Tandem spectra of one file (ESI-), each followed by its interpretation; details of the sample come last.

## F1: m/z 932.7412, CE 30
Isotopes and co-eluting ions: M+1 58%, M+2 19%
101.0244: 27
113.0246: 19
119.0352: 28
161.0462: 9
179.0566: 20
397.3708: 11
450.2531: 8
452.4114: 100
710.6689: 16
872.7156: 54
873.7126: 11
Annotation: Likely formula C50H99NO10 ([M+CH3COO]-, ion C52H102NO12-). Estimated probability 0.95. Observed at 18.4 min.
Assigned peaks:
- m/z 101.0244 C4H5O3-
- m/z 113.0246 C5H5O3-
- m/z 119.0352 C4H7O4-
- m/z 161.0462 C6H9O5-
- m/z 179.0566 C6H11O6-
- m/z 397.3708 C28H47N-•
- m/z 452.4114 C28H54NO3-
- m/z 710.6689 C44H88NO5-

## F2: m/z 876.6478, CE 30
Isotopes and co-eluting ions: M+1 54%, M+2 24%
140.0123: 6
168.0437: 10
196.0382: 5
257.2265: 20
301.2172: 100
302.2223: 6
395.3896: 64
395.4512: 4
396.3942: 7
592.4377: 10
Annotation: Lipid: PE 20:5_26:0 (C51H92NO8P, [M-H]-). Observed at 18.6 min.
Assigned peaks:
- m/z 140.0123 C2H7NO4P-
- m/z 168.0437 C4H11NO4P-
- m/z 196.0382 C5H11NO5P-
- m/z 257.2265 C19H29-
- m/z 301.2172 C20H29O2-
- m/z 395.3896 C26H51O2-

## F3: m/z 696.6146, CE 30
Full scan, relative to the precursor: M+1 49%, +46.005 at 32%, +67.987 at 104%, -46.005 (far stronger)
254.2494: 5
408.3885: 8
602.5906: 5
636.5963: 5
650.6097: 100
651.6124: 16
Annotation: The ion is C42H82NO6-. Estimated probability 1.00. Observed at 18.2 min.
Assigned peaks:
- m/z 254.2494 C16H32NO-
- m/z 650.6097 C41H80NO4- (CH2O2 lost)

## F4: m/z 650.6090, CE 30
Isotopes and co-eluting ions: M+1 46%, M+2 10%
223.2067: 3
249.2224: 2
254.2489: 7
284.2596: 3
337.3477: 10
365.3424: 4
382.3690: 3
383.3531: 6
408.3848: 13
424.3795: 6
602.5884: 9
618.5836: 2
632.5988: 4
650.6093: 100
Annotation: The ion is C41H80NO4-. Estimated probability 1.00. Observed at 18.3 min.
Assigned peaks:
- m/z 223.2067 C15H27O-
- m/z 249.2224 C17H29O-
- m/z 254.2489 C16H32NO-
- m/z 284.2596 C17H34NO2-
- m/z 337.3477 C23H45O-
- m/z 365.3424 C24H45O2-
- m/z 382.3690 C24H48NO2-
- m/z 383.3531 C24H47O3-
- m/z 408.3848 C26H50NO2-
- m/z 424.3795 C26H50NO3-
- m/z 602.5884 C40H76NO2- (CH4O2 lost)
- m/z 618.5836 C40H76NO3- (CH4O lost)
- m/z 632.5988 C41H78NO3- (H2O lost)
- m/z 650.6093 C41H80NO4- (precursor)

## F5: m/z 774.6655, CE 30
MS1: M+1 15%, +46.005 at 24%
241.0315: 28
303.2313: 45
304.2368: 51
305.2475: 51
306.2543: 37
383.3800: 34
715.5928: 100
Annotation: No confident match or formula. Observed at 19.1 min.

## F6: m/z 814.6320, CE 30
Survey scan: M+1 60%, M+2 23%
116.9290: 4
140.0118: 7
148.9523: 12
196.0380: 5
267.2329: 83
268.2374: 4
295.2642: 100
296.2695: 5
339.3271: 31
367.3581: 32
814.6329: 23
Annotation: PE 41:1, C46H90NO8P, [M-H]-; phosphatidylethanolamine by its class-specific fragments. Sum composition; the individual chains are not resolved. Observed at 18.8 min.
Assigned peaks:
- m/z 140.0118 C2H7NO4P-
- m/z 148.9523 C2NO5P-•
- m/z 196.0380 C5H11NO5P-
- m/z 267.2329 C17H31O2-
- m/z 295.2642 C19H35O2-
- m/z 339.3271 C22H43O2-
- m/z 367.3581 C24H47O2-
- m/z 814.6329 C46H89NO8P- (precursor)

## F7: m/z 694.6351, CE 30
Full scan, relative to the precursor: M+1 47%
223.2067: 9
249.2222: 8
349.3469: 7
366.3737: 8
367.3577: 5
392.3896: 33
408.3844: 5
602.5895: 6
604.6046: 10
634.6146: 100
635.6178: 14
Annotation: Level 3: C41H81NO3 | [M+CH3COO]- | Cer 41:1;O2 or isomer. Observed at 18.5 min.
Assigned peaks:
- m/z 223.2067 C15H27O-
- m/z 249.2222 C17H29O-
- m/z 366.3737 C24H48NO-
- m/z 367.3577 C24H47O2-
- m/z 392.3896 C26H50NO-
- m/z 604.6046 C40H78NO2- (C3H6O3 lost)
- m/z 634.6146 C41H80NO3- (C2H4O2 lost)

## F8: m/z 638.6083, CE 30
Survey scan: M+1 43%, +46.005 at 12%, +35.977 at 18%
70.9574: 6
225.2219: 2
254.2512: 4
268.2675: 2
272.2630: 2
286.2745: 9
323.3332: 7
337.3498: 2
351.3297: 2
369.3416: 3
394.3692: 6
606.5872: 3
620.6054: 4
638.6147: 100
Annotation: No annotation. Observed at 18.2 min.

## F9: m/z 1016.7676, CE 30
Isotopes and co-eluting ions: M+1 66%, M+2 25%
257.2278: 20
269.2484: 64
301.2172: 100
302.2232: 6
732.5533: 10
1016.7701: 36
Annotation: Likely formula C60H108NO9P ([M-H]-, ion C60H107NO9P-). Estimated probability 0.97. Observed at 19.0 min.
Structure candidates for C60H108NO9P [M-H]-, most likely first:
- CCC=CCC=CCC=CCC=CCC=CCCCC(=O)OC(COC(=O)CCCCCCCCCCCCCCCC)COP(=O)(O)OCCNC(=O)CCCCCCCCCCCCCCCCC, p=50%
- CCC=CCC=CCC=CCC=CCC=CCCCC(=O)OCC(COP(=O)(O)OCCNC(=O)CCCCCCCCCCCCCCCCC)OC(=O)CCCCCCCCCCCCCCCC, p=15%
- none of these, p=35%
Assigned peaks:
- m/z 257.2278 C19H29-
- m/z 269.2484 C17H33O2-
- m/z 301.2172 C20H29O2-
- m/z 732.5533 C40H79NO8P-
- m/z 1016.7701 C60H107NO9P- (precursor)

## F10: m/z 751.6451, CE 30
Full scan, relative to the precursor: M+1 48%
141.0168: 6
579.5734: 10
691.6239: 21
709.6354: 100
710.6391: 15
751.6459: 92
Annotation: The ion is C46H87O7-. Estimated probability 0.96. Observed at 18.2 min.
Assigned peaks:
- m/z 579.5734 C38H75O3-
- m/z 691.6239 C44H83O5- (C2H4O2 lost)
- m/z 709.6354 C44H85O6- (C2H2O lost)
- m/z 751.6459 C46H87O7- (precursor)

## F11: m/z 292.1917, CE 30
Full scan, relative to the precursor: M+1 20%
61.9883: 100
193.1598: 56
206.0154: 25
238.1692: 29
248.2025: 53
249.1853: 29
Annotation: Ion formula probably C17H26NO3-. Estimated probability 0.59. Observed at 18.9 min.
Assigned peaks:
- m/z 193.1598 C13H21O- (C4H5NO2 lost)
- m/z 248.2025 C16H26NO- (CO2 lost)
- m/z 249.1853 C16H25O2- (HNCO lost)

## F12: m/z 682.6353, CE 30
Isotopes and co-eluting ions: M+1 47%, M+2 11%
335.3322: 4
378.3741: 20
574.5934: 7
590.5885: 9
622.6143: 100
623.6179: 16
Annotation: The ion is C42H84NO5-. Likely class: Sphingolipids. Estimated probability 1.00. Observed at 18.7 min.
Assigned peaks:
- m/z 335.3322 C23H43O-
- m/z 378.3741 C25H48NO-
- m/z 574.5934 C39H76NO-
- m/z 590.5885 C39H76NO2- (C3H8O3 lost)
- m/z 622.6143 C40H80NO3- (C2H4O2 lost)

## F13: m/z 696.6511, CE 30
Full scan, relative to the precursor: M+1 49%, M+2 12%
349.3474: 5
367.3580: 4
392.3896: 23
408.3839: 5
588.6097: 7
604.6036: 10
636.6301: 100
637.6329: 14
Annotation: The ion is C43H86NO5-. Estimated probability 1.00. Observed at 19.0 min.
Assigned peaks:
- m/z 349.3474 C24H45O-
- m/z 367.3580 C24H47O2-
- m/z 392.3896 C26H50NO-
- m/z 408.3839 C26H50NO2-
- m/z 588.6097 C40H78NO-
- m/z 604.6036 C40H78NO2- (C3H8O3 lost)
- m/z 636.6301 C41H82NO3- (C2H4O2 lost)

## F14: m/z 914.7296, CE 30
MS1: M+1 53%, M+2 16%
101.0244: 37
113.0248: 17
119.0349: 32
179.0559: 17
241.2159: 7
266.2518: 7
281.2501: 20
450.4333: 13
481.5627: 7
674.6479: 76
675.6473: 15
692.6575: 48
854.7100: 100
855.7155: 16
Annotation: Likely formula C50H97NO9 ([M+CH3COO]-, ion C52H100NO11-). Estimated probability 0.98. Observed at 18.6 min.
Assigned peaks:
- m/z 101.0244 C4H5O3-
- m/z 113.0248 C5H5O3-
- m/z 119.0349 C4H7O4-
- m/z 179.0559 C6H11O6-
- m/z 692.6575 C44H86NO4-
- m/z 854.7100 C50H96NO9- (C2H4O2 lost)

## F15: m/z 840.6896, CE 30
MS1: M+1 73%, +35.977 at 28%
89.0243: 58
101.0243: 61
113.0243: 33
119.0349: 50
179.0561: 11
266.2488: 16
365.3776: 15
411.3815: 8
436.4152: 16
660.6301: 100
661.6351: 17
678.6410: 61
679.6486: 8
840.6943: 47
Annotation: Likely formula C49H95NO9 ([M-H]-, ion C49H94NO9-). Estimated probability 0.96. Observed at 18.4 min.
Assigned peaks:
- m/z 89.0243 C3H5O3-
- m/z 101.0243 C4H5O3-
- m/z 113.0243 C5H5O3-
- m/z 119.0349 C4H7O4-
- m/z 179.0561 C6H11O6-
- m/z 266.2488 C17H32NO-
- m/z 436.4152 C28H54NO2-
- m/z 660.6301 C43H82NO3-
- m/z 678.6410 C43H84NO4-
- m/z 840.6943 C49H94NO9- (precursor)

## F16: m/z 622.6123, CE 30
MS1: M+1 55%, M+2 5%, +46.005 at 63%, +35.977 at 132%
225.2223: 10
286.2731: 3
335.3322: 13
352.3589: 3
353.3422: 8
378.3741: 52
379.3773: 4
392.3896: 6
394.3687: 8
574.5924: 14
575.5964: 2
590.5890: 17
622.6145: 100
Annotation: Formula only (level 4): ion C40H80NO3-; adduct uncertain. Possibly an in-source product of F12. Observed at 18.7 min.
Assigned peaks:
- m/z 225.2223 C15H29O-
- m/z 335.3322 C23H43O-
- m/z 352.3589 C23H46NO-
- m/z 353.3422 C23H45O2-
- m/z 378.3741 C25H48NO-
- m/z 392.3896 C26H50NO-
- m/z 394.3687 C25H48NO2-
- m/z 574.5924 C39H76NO- (CH4O2 lost)
- m/z 590.5890 C39H76NO2- (CH4O lost)
- m/z 622.6145 C40H80NO3- (precursor)

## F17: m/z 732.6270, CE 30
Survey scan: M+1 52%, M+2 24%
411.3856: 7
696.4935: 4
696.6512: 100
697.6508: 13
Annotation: Likely formula C43H87NO5 ([M+Cl]-, ion C43H87ClNO5-). Likely class: Sphingolipids. Estimated probability 0.92. Observed at 18.8 min.
Assigned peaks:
- m/z 411.3856 C26H51O3-
- m/z 696.6512 C43H86NO5- (HCl lost)

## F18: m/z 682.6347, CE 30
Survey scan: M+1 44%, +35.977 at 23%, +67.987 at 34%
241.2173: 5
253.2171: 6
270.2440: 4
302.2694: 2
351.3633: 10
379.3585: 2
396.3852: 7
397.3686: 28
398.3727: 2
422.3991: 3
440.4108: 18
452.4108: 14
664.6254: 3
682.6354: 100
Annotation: The ion is C42H84NO5-. Likely class: Sphingolipids. Estimated probability 1.00. Observed at 18.2 min.
Assigned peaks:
- m/z 241.2173 C15H29O2-
- m/z 253.2171 C16H29O2-
- m/z 270.2440 C16H32NO2-
- m/z 302.2694 C17H36NO3-
- m/z 351.3633 C24H47O-
- m/z 379.3585 C25H47O2-
- m/z 396.3852 C25H50NO2-
- m/z 397.3686 C25H49O3-
- m/z 422.3991 C27H52NO2-
- m/z 440.4108 C27H54NO3-
- m/z 452.4108 C28H54NO3-
- m/z 664.6254 C42H82NO4- (H2O lost)
- m/z 682.6354 C42H84NO5- (precursor)

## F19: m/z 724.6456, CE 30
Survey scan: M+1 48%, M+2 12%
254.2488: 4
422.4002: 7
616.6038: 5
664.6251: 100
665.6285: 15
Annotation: The ion is C44H86NO6-. Likely class: Sphingolipids. Estimated probability 1.00. Observed at 18.7 min.
Assigned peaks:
- m/z 254.2488 C16H32NO-
- m/z 422.4002 C27H52NO2-
- m/z 616.6038 C41H78NO2-
- m/z 664.6251 C42H82NO4- (C2H4O2 lost)

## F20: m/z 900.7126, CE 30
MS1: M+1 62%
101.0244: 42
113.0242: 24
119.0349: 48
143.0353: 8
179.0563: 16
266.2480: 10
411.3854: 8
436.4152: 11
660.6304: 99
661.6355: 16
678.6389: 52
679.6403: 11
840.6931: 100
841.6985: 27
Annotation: Likely formula C49H95NO9 ([M+CH3COO]-, ion C51H98NO11-). Likely class: Sphingolipids. Estimated probability 0.99. Observed at 18.3 min.
Assigned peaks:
- m/z 101.0244 C4H5O3-
- m/z 113.0242 C5H5O3-
- m/z 119.0349 C4H7O4-
- m/z 143.0353 C6H7O4-
- m/z 179.0563 C6H11O6-
- m/z 266.2480 C17H32NO-
- m/z 411.3854 C26H51O3-
- m/z 436.4152 C28H54NO2-
- m/z 660.6304 C43H82NO3-
- m/z 678.6389 C43H84NO4-
- m/z 840.6931 C49H94NO9- (C2H4O2 lost)

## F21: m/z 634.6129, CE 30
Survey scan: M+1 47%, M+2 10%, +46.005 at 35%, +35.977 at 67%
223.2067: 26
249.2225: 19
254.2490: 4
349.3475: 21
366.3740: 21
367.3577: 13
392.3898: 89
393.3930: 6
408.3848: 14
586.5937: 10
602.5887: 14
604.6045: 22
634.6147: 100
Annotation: The ion is C41H80NO3-. Likely class: Sphingolipids. Estimated probability 0.99. Observed at 18.7 min.
Assigned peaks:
- m/z 223.2067 C15H27O-
- m/z 249.2225 C17H29O-
- m/z 254.2490 C16H32NO-
- m/z 349.3475 C24H45O-
- m/z 366.3740 C24H48NO-
- m/z 367.3577 C24H47O2-
- m/z 392.3898 C26H50NO-
- m/z 408.3848 C26H50NO2-
- m/z 586.5937 C40H76NO- (CH4O2 lost)
- m/z 602.5887 C40H76NO2- (CH4O lost)
- m/z 604.6045 C40H78NO2- (CH2O lost)
- m/z 634.6147 C41H80NO3- (precursor)

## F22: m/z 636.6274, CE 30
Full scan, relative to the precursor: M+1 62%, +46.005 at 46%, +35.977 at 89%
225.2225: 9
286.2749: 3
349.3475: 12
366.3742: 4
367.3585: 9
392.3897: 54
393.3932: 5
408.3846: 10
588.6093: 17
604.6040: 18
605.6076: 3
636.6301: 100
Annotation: The ion is C41H82NO3-. Estimated probability 0.97. Observed at 19.1 min.
Assigned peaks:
- m/z 225.2225 C15H29O-
- m/z 286.2749 C17H36NO2-
- m/z 349.3475 C24H45O-
- m/z 366.3742 C24H48NO-
- m/z 367.3585 C24H47O2-
- m/z 392.3897 C26H50NO-
- m/z 408.3846 C26H50NO2-
- m/z 588.6093 C40H78NO- (CH4O2 lost)
- m/z 604.6040 C40H78NO2- (CH4O lost)
- m/z 636.6301 C41H82NO3- (precursor)

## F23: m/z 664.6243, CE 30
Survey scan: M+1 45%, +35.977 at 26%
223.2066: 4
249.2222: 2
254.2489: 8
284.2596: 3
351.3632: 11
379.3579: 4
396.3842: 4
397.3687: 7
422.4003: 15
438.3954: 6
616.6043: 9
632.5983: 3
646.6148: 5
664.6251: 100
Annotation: The ion is C42H82NO4-. Estimated probability 1.00. Co-elutes with F19, which gives this ion as a fragment: possibly formed in the source. Observed at 18.7 min.
Assigned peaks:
- m/z 223.2066 C15H27O-
- m/z 249.2222 C17H29O-
- m/z 254.2489 C16H32NO-
- m/z 284.2596 C17H34NO2-
- m/z 351.3632 C24H47O-
- m/z 379.3579 C25H47O2-
- m/z 396.3842 C25H50NO2-
- m/z 397.3687 C25H49O3-
- m/z 422.4003 C27H52NO2-
- m/z 438.3954 C27H52NO3-
- m/z 616.6043 C41H78NO2- (CH4O2 lost)
- m/z 632.5983 C41H78NO3- (CH4O lost)
- m/z 646.6148 C42H80NO3- (H2O lost)
- m/z 664.6251 C42H82NO4- (precursor)

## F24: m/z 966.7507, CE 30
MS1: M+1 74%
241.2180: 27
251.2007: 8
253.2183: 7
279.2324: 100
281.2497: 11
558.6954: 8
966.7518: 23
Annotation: No annotation. Observed at 19.0 min.

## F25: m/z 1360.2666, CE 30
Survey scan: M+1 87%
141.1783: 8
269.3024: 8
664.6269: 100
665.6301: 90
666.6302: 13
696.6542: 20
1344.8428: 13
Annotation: No confident match or formula. Observed at 18.8 min.

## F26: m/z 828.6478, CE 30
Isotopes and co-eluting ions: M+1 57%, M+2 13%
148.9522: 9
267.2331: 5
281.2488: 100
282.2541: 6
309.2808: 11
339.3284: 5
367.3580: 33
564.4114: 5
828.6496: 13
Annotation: Level 3: PE 18:1_24:0 | C47H92NO8P | [M-H]-. Observed at 19.0 min.
Assigned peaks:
- m/z 267.2331 C17H31O2-
- m/z 281.2488 C18H33O2-
- m/z 309.2808 C20H37O2-
- m/z 367.3580 C24H47O2-
- m/z 828.6496 C47H91NO8P- (precursor)

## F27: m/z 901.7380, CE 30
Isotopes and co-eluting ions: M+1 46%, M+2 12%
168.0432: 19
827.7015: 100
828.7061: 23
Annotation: Lipid SM 44:1;O2 (C49H99N2O6P, [M+CH3COO]-); chains and positions are not fixed. Estimated probability 0.98. Observed at 18.7 min.
Assigned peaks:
- m/z 168.0432 C4H11NO4P-
- m/z 827.7015 C48H96N2O6P- (C3H6O2 lost)

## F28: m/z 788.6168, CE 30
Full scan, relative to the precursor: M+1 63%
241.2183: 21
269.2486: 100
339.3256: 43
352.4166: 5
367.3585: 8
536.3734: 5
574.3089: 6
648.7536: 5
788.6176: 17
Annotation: Lipid PE 39:0 (C44H88NO8P, [M-H]-); chains and positions are not fixed. Estimated probability 0.98. Observed at 18.5 min.
Assigned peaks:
- m/z 269.2486 C17H33O2-
- m/z 367.3585 C24H47O2-
- m/z 536.3734 C27H55NO7P-
- m/z 788.6176 C44H87NO8P- (precursor)

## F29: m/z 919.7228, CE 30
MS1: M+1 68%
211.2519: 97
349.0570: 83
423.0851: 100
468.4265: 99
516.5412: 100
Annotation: No confident match or formula. Observed at 18.7 min.

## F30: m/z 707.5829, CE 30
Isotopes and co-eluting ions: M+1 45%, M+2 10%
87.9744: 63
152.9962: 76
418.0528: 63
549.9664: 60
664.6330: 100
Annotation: No confident match or formula. Observed at 18.5 min.

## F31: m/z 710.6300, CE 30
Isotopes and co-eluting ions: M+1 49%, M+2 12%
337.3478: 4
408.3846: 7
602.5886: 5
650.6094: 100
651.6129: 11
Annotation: The ion is C43H84NO6-. Estimated probability 1.00. Observed at 18.3 min.
Assigned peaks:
- m/z 337.3478 C23H45O-
- m/z 408.3846 C26H50NO2-
- m/z 602.5886 C40H76NO2-
- m/z 650.6094 C41H80NO4- (C2H4O2 lost)

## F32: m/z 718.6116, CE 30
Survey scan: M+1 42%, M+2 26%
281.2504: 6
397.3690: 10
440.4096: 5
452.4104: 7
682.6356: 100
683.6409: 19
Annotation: Lipid Cer 42:0;O4 (C42H85NO5, [M+Cl]-); chains and positions are not fixed. Estimated probability 0.98. Observed at 18.4 min.
Assigned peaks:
- m/z 397.3690 C25H49O3-
- m/z 440.4096 C27H54NO3-
- m/z 682.6356 C42H84NO5- (HCl lost)

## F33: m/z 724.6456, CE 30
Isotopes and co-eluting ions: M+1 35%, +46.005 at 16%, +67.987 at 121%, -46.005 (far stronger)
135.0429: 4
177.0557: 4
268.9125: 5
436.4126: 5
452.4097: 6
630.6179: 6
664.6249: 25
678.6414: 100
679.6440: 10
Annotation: The ion is C44H86NO6-. Estimated probability 0.99. Observed at 19.2 min.
Assigned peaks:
- m/z 177.0557 C10H9O3-
- m/z 452.4097 C28H54NO3-
- m/z 630.6179 C42H80NO2- (C2H6O4 lost)
- m/z 664.6249 C42H82NO4- (C2H4O2 lost)
- m/z 678.6414 C43H84NO4- (CH2O2 lost)

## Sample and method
Species: Caenorhabditis elegans
Mass spectrometer: Thermo Orbitrap ID-X Tribrid
Study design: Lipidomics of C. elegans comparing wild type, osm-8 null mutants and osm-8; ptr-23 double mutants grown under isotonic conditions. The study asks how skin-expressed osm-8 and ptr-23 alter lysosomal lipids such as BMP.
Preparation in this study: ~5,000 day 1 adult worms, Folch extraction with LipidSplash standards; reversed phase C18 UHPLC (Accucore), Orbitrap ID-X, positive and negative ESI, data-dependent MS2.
Medium: NGM plates with OP50, 51 mM NaCl
Time: day 1 adult
Method: negative mode lipidomics, C18
Material: whole worms (day 1 adults)
Genotype: wild type
Title: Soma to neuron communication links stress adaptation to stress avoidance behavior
